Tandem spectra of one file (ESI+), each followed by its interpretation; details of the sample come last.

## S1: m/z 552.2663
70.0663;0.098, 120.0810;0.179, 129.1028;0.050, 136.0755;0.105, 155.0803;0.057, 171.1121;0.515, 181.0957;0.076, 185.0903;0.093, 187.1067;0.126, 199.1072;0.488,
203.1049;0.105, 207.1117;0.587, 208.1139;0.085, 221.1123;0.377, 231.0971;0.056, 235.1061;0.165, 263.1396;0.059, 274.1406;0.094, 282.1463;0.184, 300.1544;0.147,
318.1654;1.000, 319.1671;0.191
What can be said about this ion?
Ion C25H38N5O9+, likely [M+H]+ of C25H37N5O9; structure open. RT 2.7 min.
Candidates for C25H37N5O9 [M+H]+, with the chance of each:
- CC(O)C(NC(=O)C(NC(=O)C1CCCN1C(=O)C(Cc1ccccc1)NC(=O)C(N)CO)C(C)O)C(=O)O (in silico) 0.19
- none of these 0.81
Peak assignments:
- 318.1654 = C13H24N3O6+
- 300.1544 = C13H22N3O5+
- 274.1406 = C11H20N3O5+
- 263.1396 = C14H19N2O3+
- 231.0971 = C9H15N2O5+
- 207.1117 = C9H13N5O+•
- 203.1049 = C11H13N3O+•
- 199.1072 = C9H15N2O3+
- 171.1121 = C8H15N2O2+
- 136.0755 = C8H10NO+
- 129.1028 = C6H13N2O+

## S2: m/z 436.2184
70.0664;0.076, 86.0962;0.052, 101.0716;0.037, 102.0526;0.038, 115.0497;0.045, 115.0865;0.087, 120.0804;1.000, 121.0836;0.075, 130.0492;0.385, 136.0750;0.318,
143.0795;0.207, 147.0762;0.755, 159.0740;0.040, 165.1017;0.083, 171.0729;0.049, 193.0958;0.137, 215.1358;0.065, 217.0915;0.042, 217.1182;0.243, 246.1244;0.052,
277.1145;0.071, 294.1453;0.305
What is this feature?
Ion C20H30N5O6+, likely [M+H]+ of C20H29N5O6; structure open. RT 1.1 min.
Candidates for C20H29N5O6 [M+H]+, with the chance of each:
- CC(N)C(=O)NC(C)C(=O)NC(Cc1ccccc1)C(=O)NC(CCC(N)=O)C(=O)O (in silico) 0.14
- none of these 0.86
Peak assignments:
- 294.1453 = C14H20N3O4+
- 277.1145 = C9H17N4O6+
- 246.1244 = C13H16N3O2+
- 217.1182 = C9H17N2O4+
- 193.0958 = C8H11N5O+•
- 165.1017 = C9H13N2O+
- 147.0762 = C5H11N2O3+
- 136.0750 = C8H10NO+
- 130.0492 = C5H8NO3+
- 115.0865 = C5H11N2O+
- 115.0497 = C4H7N2O2+
- 86.0962 = C5H12N+

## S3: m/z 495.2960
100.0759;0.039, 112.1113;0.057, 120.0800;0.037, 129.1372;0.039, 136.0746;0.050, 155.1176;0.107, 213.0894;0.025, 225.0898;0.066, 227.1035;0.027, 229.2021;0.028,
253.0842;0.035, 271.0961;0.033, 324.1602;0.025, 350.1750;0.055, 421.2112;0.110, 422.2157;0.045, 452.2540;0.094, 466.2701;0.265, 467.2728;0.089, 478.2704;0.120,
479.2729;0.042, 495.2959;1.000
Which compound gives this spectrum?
Ion C28H39N4O4+, likely [M+H]+ of C28H38N4O4; structure open. RT 2.9 min.
Candidates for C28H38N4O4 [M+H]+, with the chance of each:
- O=C1CC2NCCCNCCCCN(CCCN1)C(=O)CCc1ccc(O)c(c1)Oc1ccc2cc1 (in silico) 0.14
- O=C1CC2NCCCNCCCCN(CCCN1)C(=O)C(Cc1ccc(O)cc1)c1cc2ccc1O (in silico) 0.03
- none of these 0.83
Peak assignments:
- 495.2959 = precursor
- 478.2704 = C28H36N3O4+ (NH3 lost)
- 466.2701 = C27H36N3O4+ (CH3N lost)
- 452.2540 = C26H34N3O4+ (C2H5N lost)
- 421.2112 = C25H29N2O4+ (C3H10N2 lost)
- 350.1750 = C22H24NO3+
- 324.1602 = C20H22NO3+
- 271.0961 = C16H15O4+
- 253.0842 = C14H11N3O2+•
- 229.2021 = C11H25N4O+
- 227.1035 = C10H15N2O4+
- 225.0898 = C13H11N3O+•
- 155.1176 = C8H15N2O+
- 136.0746 = C6H8N4+•
- 112.1113 = C7H14N+
- 100.0759 = C5H10NO+

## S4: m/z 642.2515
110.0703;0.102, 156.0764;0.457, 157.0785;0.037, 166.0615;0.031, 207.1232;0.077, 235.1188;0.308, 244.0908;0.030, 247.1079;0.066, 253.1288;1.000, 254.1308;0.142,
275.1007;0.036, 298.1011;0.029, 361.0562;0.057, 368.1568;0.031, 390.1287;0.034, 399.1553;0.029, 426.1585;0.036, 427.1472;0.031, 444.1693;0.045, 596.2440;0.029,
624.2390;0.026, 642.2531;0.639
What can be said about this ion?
Ion C29H36N7O10+, likely [M+H]+ of C29H35N7O10; structure open. RT 1.5 min.
Candidates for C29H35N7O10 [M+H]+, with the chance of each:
- O=C(O)CC(NC(=O)C(Cc1ccc(O)cc1)NC(=O)C1CCC(=O)N1)C(=O)N1CCCC1C(=O)NC(Cc1cnc[nH]1)C(=O)O (in silico) 0.22
- none of these 0.78
Peak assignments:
- 642.2531 = precursor
- 247.1079 = C13H15N2O3+
- 207.1232 = C9H19O5+
- 156.0764 = C6H10N3O2+

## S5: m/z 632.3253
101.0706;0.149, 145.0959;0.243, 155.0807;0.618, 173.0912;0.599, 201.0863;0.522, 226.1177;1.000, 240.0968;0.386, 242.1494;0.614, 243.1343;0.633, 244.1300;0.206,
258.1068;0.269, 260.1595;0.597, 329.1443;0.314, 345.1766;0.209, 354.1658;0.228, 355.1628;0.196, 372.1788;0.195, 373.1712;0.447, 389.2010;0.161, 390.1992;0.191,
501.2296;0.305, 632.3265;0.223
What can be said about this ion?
Ion C26H46N7O11+, likely [M+H]+ of C26H45N7O11; structure open. Likely class: Carboxylic acids and derivatives. RT 2.4 min.
Peak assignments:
- 632.3265 = precursor
- 501.2296 = C20H33N6O9+
- 390.1992 = C15H28N5O7+
- 372.1788 = C18H28O8+•
- 354.1658 = C16H24N3O6+
- 329.1443 = C12H25O10+
- 243.1343 = C11H19N2O4+
- 242.1494 = C11H20N3O3+
- 240.0968 = C8H12N6O3+•
- 226.1177 = C8H14N6O2+•
- 201.0863 = C8H13N2O4+
- 155.0807 = C7H11N2O2+
- 101.0706 = C4H9N2O+

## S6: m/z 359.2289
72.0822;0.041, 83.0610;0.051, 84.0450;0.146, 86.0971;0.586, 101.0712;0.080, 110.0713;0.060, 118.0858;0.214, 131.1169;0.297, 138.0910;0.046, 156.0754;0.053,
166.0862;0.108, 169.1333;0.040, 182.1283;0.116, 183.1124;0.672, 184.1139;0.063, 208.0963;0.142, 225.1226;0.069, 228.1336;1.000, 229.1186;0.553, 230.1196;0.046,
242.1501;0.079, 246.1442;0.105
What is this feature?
Ion C16H31N4O5+, likely [M+H]+ of C16H30N4O5; structure open. RT 2.6 min.
Candidates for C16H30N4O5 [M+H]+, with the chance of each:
- Ile-Gln-Val, CCC(C)C(N)C(=O)NC(CCC(N)=O)C(=O)NC(C(=O)O)C(C)C 0.19
- Leu-Gln-Val, CC(C)CC(N)C(=O)NC(CCC(N)=O)C(=O)NC(C(=O)O)C(C)C 0.09
- none of these 0.72
Peak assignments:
- 246.1442 = C10H20N3O4+
- 242.1501 = C11H20N3O3+
- 229.1186 = C10H17N2O4+
- 228.1336 = C10H18N3O3+
- 225.1226 = C11H17N2O3+
- 183.1124 = C9H15N2O2+
- 182.1283 = C9H16N3O+
- 166.0862 = C9H12NO2+
- 138.0910 = C8H12NO+
- 118.0858 = C5H12NO2+
- 110.0713 = C5H8N3+
- 101.0712 = C4H9N2O+
- 86.0971 = C5H12N+
- 84.0450 = C4H6NO+
- 83.0610 = C4H7N2+

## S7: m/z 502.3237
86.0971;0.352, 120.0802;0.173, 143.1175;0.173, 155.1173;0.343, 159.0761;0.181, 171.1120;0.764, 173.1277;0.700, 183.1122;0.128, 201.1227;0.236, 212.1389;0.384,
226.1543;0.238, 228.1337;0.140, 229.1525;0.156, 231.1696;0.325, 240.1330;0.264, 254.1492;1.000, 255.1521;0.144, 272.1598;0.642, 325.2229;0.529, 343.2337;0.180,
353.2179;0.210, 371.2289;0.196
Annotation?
Ion C23H44N5O7+, likely [M+H]+ of C23H43N5O7; structure open. RT 3.2 min.
Peak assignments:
- 371.2289 = C17H31N4O5+
- 353.2179 = C17H29N4O4+
- 343.2337 = C16H31N4O4+
- 272.1598 = C12H22N3O4+
- 254.1492 = C12H20N3O3+
- 231.1696 = C11H23N2O3+
- 228.1337 = C10H18N3O3+
- 226.1543 = C11H20N3O2+
- 212.1389 = C10H18N3O2+
- 201.1227 = C9H17N2O3+
- 183.1122 = C9H15N2O2+
- 173.1277 = C8H17N2O2+
- 159.0761 = C6H11N2O3+
- 155.1173 = C8H15N2O+
- 143.1175 = C7H15N2O+
- 86.0971 = C5H12N+

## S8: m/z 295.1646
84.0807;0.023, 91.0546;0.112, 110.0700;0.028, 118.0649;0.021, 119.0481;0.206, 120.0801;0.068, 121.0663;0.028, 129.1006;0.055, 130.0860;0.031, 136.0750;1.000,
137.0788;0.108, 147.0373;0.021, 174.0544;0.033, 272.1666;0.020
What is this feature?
Unassigned. RT 2.2 min.

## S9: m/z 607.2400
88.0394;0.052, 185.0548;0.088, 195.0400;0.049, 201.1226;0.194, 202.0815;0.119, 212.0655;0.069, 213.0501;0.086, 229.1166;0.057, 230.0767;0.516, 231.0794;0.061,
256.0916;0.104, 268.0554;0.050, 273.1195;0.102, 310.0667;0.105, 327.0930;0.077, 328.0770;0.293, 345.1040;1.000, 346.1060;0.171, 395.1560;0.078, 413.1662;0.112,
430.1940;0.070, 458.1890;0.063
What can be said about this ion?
Unknown. RT 2.6 min.

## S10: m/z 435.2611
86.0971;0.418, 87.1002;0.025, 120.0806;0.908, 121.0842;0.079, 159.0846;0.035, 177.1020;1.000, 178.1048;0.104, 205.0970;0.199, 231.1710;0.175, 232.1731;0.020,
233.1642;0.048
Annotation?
Ion C22H35N4O5+, likely [M+H]+ of C22H34N4O5; structure open. Likely class: Polypeptides. RT 3.6 min.
Peak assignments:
- 233.1642 = C14H21N2O+
- 231.1710 = C11H23N2O3+
- 205.0970 = C11H13N2O2+
- 177.1020 = C10H13N2O+
- 86.0971 = C5H12N+

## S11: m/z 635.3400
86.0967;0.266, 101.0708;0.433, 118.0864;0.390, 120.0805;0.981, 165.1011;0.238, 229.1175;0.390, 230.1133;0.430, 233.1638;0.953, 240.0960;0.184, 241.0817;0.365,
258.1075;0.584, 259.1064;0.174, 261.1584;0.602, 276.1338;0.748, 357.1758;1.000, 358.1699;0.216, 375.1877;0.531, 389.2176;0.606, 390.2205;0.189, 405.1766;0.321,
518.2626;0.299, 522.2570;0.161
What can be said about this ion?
Ion C30H47N6O9+, likely [M+H]+ of C30H46N6O9; structure open. RT 3.1 min.
Candidates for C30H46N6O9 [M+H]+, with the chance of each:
- CCC(C)C(N)C(=O)NC(Cc1ccccc1)C(=O)NC(CCC(N)=O)C(=O)NC(CCC(=O)O)C(=O)NC(C(=O)O)C(C)C (in silico) 0.22
- none of these 0.78
Peak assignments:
- 522.2570 = C24H36N5O8+
- 405.1766 = C19H25N4O6+
- 375.1877 = C15H27N4O7+
- 357.1758 = C15H25N4O6+
- 276.1338 = C14H18N3O3+
- 259.1064 = C12H13N5O2+•
- 241.0817 = C10H13N2O5+
- 233.1638 = C12H19N5+•
- 230.1133 = C9H16N3O4+
- 165.1011 = C7H11N5+•
- 118.0864 = C5H12NO2+
- 101.0708 = C4H9N2O+
- 86.0967 = C5H12N+

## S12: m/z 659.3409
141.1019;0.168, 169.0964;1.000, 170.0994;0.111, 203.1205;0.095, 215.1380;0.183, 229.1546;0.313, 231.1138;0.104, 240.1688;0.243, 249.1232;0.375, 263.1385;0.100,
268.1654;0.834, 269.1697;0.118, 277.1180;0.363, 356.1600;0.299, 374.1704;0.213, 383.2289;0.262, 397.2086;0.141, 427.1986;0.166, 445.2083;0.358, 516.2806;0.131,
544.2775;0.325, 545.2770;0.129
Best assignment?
Ion C32H47N6O9+, likely [M+H]+ of C32H46N6O9; structure open. RT 3.5 min.
Candidates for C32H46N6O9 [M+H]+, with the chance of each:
- CC(NC(=O)C1CCCN1C(=O)C(Cc1ccccc1)NC(=O)C(N)CCC(=O)O)C(=O)NC(C(=O)N1CCCC1C(=O)O)C(C)C (in silico) 0.22
- none of these 0.78
Peak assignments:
- 544.2775 = C27H38N5O7+
- 516.2806 = C26H38N5O6+
- 445.2083 = C22H29N4O6+
- 427.1986 = C22H27N4O5+
- 397.2086 = C18H29N4O6+
- 374.1704 = C19H24N3O5+
- 356.1600 = C19H22N3O4+
- 277.1180 = C14H17N2O4+
- 268.1654 = C13H22N3O3+
- 263.1385 = C14H19N2O3+
- 249.1232 = C13H17N2O3+
- 240.1688 = C10H20N6O+•
- 231.1138 = C13H15N2O2+
- 229.1546 = C11H21N2O3+
- 169.0964 = C8H13N2O2+
- 141.1019 = C7H13N2O+

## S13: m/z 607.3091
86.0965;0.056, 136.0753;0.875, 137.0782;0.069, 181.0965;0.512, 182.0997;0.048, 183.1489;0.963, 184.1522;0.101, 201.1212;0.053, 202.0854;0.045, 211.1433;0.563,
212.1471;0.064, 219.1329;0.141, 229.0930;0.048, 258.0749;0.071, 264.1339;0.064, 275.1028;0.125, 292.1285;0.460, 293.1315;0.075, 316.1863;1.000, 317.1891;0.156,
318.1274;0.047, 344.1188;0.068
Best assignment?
Ion C28H43N6O9+, likely [M+H]+ of C28H42N6O9; structure open. Likely class: Polypeptides. RT 2.6 min.
Candidates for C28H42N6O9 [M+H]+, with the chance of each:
- CC(C)CC(NC(=O)C1CCCN1C(=O)C(CCC(N)=O)NC(=O)C(N)Cc1ccc(O)cc1)C(=O)NC(CO)C(=O)O (in silico) 0.08
- CCC(C)C(NC(=O)C1CCCN1C(=O)C(CCC(N)=O)NC(=O)C(N)Cc1ccc(O)cc1)C(=O)NC(CO)C(=O)O (in silico) 0.05
- none of these 0.87
Peak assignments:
- 344.1188 = C12H18N5O7+
- 318.1274 = C24H16N+
- 316.1863 = C14H26N3O5+
- 292.1285 = C14H18N3O4+
- 275.1028 = C14H15N2O4+
- 264.1339 = C13H18N3O3+
- 229.0930 = C8H13N4O4+
- 183.1489 = C10H19N2O+
- 181.0965 = C9H13N2O2+
- 136.0753 = C8H10NO+
- 86.0965 = C5H12N+

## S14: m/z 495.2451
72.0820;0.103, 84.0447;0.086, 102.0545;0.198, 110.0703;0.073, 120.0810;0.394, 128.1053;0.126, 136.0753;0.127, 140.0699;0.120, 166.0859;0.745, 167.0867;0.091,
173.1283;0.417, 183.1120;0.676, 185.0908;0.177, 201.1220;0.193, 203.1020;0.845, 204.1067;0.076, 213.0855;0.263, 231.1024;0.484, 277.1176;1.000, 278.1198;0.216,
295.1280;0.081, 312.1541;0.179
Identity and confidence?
Ion C23H35N4O8+, likely [M+H]+ of C23H34N4O8; structure open. RT 2.7 min.
Candidates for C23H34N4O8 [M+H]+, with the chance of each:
- CC(C)C(N)C(=O)NC(C(=O)NC(CCC(=O)O)C(=O)NC(Cc1ccccc1)C(=O)O)C(C)O (in silico) 0.17
- none of these 0.83
Peak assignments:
- 295.1280 = C14H19N2O5+
- 277.1176 = C14H17N2O4+
- 231.1024 = C14H15O3+
- 203.1020 = C8H15N2O4+
- 183.1120 = C9H15N2O2+
- 173.1283 = C8H17N2O2+
- 166.0859 = C9H12NO2+
- 140.0699 = C7H10NO2+
- 136.0753 = C8H10NO+
- 102.0545 = C4H8NO2+
- 84.0447 = C4H6NO+

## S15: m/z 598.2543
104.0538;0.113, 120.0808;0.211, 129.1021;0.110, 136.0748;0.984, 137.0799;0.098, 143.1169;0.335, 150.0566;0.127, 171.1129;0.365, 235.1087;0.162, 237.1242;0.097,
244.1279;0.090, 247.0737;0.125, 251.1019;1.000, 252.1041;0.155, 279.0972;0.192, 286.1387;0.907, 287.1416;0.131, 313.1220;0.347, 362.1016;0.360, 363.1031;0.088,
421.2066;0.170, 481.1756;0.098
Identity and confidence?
Ion C26H40N5O9S+, likely [M+H]+ of C26H39N5O9S; structure open. RT 2.8 min.
Candidates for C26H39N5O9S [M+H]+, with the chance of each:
- CSCCC(NC(=O)C(Cc1ccc(O)cc1)NC(=O)C(CC(=O)O)NC(=O)C(C)NC(=O)C(N)C(C)C)C(=O)O (in silico) 0.16
- none of these 0.84
Peak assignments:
- 481.1756 = C21H29N4O7S+
- 362.1016 = C13H20N3O7S+
- 279.0972 = C13H15N2O5+
- 251.1019 = C12H15N2O4+
- 237.1242 = C12H17N2O3+
- 235.1087 = C12H15N2O3+
- 171.1129 = C8H15N2O2+
- 129.1021 = C6H13N2O+
- 104.0538 = C4H10NS+

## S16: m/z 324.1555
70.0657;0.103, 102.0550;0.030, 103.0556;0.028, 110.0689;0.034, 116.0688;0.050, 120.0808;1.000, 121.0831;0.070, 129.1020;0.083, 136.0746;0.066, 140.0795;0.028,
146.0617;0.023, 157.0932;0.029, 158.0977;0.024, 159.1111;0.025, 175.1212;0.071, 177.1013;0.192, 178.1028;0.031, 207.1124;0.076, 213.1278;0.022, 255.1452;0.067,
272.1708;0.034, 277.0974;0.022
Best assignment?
Ion C15H22N3O5+, likely [M+H]+ of C15H21N3O5; structure open. RT 1.0 min.
Candidates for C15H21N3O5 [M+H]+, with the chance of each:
- Gly-Phe-Thr, CC(O)C(NC(=O)C(Cc1ccccc1)NC(=O)CN)C(=O)O 0.07
- Phe-Gly-Thr, CC(O)C(NC(=O)CNC(=O)C(N)Cc1ccccc1)C(=O)O 0.05
- none of these 0.88
Peak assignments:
- 207.1124 = C11H15N2O2+
- 129.1020 = C6H13N2O+
- 70.0657 = C4H8N+

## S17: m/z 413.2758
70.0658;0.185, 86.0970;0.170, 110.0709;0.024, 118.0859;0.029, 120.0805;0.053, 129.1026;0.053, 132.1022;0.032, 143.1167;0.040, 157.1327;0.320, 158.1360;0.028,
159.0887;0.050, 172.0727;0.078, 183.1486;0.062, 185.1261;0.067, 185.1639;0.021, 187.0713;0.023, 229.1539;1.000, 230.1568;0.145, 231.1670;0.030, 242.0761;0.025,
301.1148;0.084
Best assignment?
Ion C20H37N4O5+, likely [M+H]+ of C20H36N4O5; structure open. RT 3.4 min.
Peak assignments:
- 229.1539 = C11H21N2O3+
- 183.1486 = C10H19N2O+
- 157.1327 = C8H17N2O+
- 129.1026 = C6H13N2O+
- 86.0970 = C5H12N+
- 70.0658 = C4H8N+

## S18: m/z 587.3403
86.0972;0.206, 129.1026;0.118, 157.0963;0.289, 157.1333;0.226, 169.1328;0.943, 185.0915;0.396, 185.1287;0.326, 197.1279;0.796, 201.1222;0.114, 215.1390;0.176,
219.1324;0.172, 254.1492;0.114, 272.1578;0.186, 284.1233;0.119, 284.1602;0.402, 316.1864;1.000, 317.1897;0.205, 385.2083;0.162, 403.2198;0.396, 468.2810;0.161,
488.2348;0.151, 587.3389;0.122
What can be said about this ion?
Ion C26H47N6O9+, likely [M+H]+ of C26H46N6O9; structure open. Likely class: Polypeptides. RT 2.8 min.
Peak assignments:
- 587.3389 = precursor
- 488.2348 = C20H34N5O9+ (C6H13N lost)
- 468.2810 = C22H38N5O6+
- 403.2198 = C17H31N4O7+
- 385.2083 = C17H29N4O6+
- 316.1864 = C14H26N3O5+
- 284.1602 = C13H22N3O4+
- 272.1578 = C7H22N5O6+
- 254.1492 = C12H20N3O3+
- 215.1390 = C10H19N2O3+
- 197.1279 = C10H17N2O2+
- 185.1287 = C9H17N2O2+
- 185.0915 = C8H13N2O3+
- 169.1328 = C9H17N2O+
- 157.1333 = C8H17N2O+
- 129.1026 = C6H13N2O+
- 86.0972 = C5H12N+

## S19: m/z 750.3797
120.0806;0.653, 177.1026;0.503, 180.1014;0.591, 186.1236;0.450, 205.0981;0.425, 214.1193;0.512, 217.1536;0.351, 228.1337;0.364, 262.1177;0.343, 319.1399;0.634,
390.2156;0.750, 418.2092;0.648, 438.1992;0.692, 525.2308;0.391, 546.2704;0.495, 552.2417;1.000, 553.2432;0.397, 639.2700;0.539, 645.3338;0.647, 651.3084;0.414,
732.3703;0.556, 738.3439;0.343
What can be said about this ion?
Formula only (level 4): C40H50F3N7O2S, [M+H]+. RT 3.6 min.
Peak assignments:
- 732.3703 = C40H49F3N7OS+ (H2O lost)
- 639.2700 = C33H38F3N6O2S+
- 228.1337 = C8H20F2N3S+
- 214.1193 = C7H18F2N3S+
- 205.0981 = C11H13N2O2+
- 186.1236 = C8H16N3O2+

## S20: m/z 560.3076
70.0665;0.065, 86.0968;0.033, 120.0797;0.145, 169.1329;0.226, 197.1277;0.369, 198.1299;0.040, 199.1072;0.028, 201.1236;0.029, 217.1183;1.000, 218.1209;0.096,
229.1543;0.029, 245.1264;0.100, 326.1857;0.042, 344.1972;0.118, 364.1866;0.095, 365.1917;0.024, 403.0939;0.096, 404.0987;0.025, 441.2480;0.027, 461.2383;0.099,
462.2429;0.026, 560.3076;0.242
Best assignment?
Ion C28H42N5O7+, likely [M+H]+ of C28H41N5O7; structure open. RT 3.2 min.
Candidates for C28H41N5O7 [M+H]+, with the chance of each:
- CC(C)C(N)C(=O)N1CCCC1C(=O)NC(Cc1ccccc1)C(=O)N1CCCC1C(=O)NC(C(=O)O)C(C)O (in silico) 0.23
- none of these 0.77
Peak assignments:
- 560.3076 = precursor
- 461.2383 = C23H33N4O6+ (C5H9NO lost)
- 364.1866 = C18H26N3O5+
- 344.1972 = C19H26N3O3+
- 326.1857 = C19H24N3O2+
- 217.1183 = C9H17N2O4+
- 197.1277 = C10H17N2O2+
- 169.1329 = C9H17N2O+

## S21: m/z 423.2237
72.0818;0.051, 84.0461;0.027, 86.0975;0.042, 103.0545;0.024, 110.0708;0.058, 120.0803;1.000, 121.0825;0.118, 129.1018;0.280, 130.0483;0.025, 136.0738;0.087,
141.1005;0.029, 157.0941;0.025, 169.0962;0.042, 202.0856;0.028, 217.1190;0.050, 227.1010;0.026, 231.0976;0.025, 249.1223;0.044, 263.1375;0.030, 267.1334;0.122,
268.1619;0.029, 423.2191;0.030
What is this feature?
Ion C20H31N4O6+, likely [M+H]+ of C20H30N4O6; structure open. RT 2.7 min.
Candidates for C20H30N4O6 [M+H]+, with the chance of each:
- CC(C)C(NC(=O)CN)C(=O)NC(Cc1ccccc1)C(=O)NC(C(=O)O)C(C)O (in silico) 0.17
- none of these 0.83
Peak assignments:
- 423.2191 = precursor
- 267.1334 = C13H19N2O4+
- 217.1190 = C9H17N2O4+
- 129.1018 = C6H13N2O+
- 110.0708 = C5H8N3+
- 72.0818 = C4H10N+

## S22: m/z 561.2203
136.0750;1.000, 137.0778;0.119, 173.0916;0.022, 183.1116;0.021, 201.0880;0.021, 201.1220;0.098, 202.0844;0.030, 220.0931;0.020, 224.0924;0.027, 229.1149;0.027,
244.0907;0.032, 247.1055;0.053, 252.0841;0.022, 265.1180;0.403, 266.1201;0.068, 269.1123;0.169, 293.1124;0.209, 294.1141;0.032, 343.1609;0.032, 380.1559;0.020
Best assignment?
Ion C26H33N4O10+, likely [M+H]+ of C26H32N4O10; structure open. Likely class: Polypeptides. RT 1.3 min.
Candidates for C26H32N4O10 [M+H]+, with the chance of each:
- NC(Cc1ccc(O)cc1)C(=O)NC(CCC(=O)O)C(=O)NC(Cc1ccc(O)cc1)C(=O)NC(CO)C(=O)O (in silico) 0.20
- none of these 0.80
Peak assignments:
- 293.1124 = C14H17N2O5+
- 269.1123 = C12H17N2O5+
- 265.1180 = C13H17N2O4+
- 136.0750 = C8H10NO+

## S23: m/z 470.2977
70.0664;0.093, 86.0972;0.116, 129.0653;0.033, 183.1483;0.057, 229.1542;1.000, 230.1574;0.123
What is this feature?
Composition C22H40N5O6+; not identified further. Likely class: Polypeptides. RT 3.5 min.
Peak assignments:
- 229.1542 = C11H21N2O3+
- 86.0972 = C5H12N+

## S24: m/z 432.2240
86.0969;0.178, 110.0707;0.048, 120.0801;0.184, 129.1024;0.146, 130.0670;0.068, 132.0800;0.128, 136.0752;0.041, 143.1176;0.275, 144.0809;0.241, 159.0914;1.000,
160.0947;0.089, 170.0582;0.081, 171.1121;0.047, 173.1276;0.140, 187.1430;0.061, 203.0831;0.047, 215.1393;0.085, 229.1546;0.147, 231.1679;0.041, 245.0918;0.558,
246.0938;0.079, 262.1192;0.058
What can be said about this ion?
Ion C21H30N5O5+, likely [M+H]+ of C21H29N5O5; structure open. RT 3.3 min.
Peak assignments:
- 262.1192 = C13H16N3O3+
- 245.0918 = C13H13N2O3+
- 229.1546 = C11H21N2O3+
- 215.1393 = C10H19N2O3+
- 171.1121 = C8H15N2O2+
- 159.0914 = C10H11N2+
- 144.0809 = C10H10N+
- 143.1176 = C7H15N2O+
- 136.0752 = C8H10NO+
- 132.0800 = C9H10N+
- 129.1024 = C6H13N2O+
- 110.0707 = C5H8N3+
- 86.0969 = C5H12N+

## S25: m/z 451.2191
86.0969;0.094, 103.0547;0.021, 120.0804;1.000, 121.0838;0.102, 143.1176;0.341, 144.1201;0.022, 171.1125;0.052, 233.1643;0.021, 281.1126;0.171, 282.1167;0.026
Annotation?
Ion C21H31N4O7+, likely [M+H]+ of C21H30N4O7; structure open. RT 3.3 min.
Peak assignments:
- 281.1126 = C13H17N2O5+
- 171.1125 = C8H15N2O2+
- 143.1176 = C7H15N2O+
- 86.0969 = C5H12N+

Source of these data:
Source: Mus musculus
Mass spectrometer: impact
Run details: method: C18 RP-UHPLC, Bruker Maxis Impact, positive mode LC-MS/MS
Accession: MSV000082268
